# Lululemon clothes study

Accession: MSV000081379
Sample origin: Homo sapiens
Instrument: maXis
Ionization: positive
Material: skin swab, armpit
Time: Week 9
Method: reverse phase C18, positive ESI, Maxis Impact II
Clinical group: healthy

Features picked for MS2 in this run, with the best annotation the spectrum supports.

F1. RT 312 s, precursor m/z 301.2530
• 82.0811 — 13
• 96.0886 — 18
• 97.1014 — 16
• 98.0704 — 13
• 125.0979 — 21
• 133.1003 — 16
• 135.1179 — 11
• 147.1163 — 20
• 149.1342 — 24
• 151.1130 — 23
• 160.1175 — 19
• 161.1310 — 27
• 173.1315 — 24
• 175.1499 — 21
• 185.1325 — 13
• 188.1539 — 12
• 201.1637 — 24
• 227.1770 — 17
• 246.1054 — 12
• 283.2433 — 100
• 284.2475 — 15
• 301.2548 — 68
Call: Fragment formulas: 283.2433 C21H31+, 161.1310 C12H17+, 149.1342 C11H17+. The ion is C21H33O+. Estimated probability 0.95.

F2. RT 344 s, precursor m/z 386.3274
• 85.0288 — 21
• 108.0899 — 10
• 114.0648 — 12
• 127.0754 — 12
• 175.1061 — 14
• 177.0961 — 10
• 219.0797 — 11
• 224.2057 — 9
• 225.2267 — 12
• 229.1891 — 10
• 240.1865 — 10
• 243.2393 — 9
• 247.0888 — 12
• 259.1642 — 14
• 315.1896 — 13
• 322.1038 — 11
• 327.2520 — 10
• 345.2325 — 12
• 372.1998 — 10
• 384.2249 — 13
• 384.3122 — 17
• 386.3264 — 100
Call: [M+H]+ of CAR 15:0, C22H43NO4 (rule-based lipid annotation).

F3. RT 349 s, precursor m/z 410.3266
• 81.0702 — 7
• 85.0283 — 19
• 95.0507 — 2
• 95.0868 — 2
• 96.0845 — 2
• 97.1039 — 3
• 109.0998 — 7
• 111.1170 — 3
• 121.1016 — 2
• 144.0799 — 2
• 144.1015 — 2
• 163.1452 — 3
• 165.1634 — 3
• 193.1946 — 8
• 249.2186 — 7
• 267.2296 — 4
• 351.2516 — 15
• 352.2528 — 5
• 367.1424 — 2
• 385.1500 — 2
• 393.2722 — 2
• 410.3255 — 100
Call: Peaks explained: 351.2516 C21H35O4+, 193.1946 C14H25+, 85.0283 C4H5O2+, 81.0702 C6H9+. [M+H]+ of CAR 17:2, C24H43NO4 (rule-based lipid annotation). The chain is known only by its carbons and double bonds.

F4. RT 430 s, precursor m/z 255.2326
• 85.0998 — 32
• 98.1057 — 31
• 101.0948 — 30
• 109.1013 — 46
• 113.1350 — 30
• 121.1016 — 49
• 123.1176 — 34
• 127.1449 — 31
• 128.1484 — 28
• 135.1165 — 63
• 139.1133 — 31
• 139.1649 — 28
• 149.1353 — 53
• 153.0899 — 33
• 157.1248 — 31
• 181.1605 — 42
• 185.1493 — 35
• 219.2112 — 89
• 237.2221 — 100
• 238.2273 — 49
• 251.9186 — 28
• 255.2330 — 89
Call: The ion is C16H31O2+. Estimated probability 0.97.

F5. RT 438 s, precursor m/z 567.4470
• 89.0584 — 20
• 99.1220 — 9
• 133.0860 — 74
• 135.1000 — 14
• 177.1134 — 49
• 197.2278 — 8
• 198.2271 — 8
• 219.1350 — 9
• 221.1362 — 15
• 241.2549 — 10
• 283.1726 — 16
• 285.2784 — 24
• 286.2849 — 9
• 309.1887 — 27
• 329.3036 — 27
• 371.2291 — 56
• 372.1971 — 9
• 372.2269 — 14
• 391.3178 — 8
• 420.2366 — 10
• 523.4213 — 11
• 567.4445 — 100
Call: Likely formula C30H62O9 ([M+H]+, ion C30H63O9+). Estimated probability 0.90.
Chance of each structure for C30H62O9 [M+H]+: CCCCCCCCCCCCCCOCCOCCOCCOCCOCCOCCOCCOCCO, p=0.49; other, p=0.51
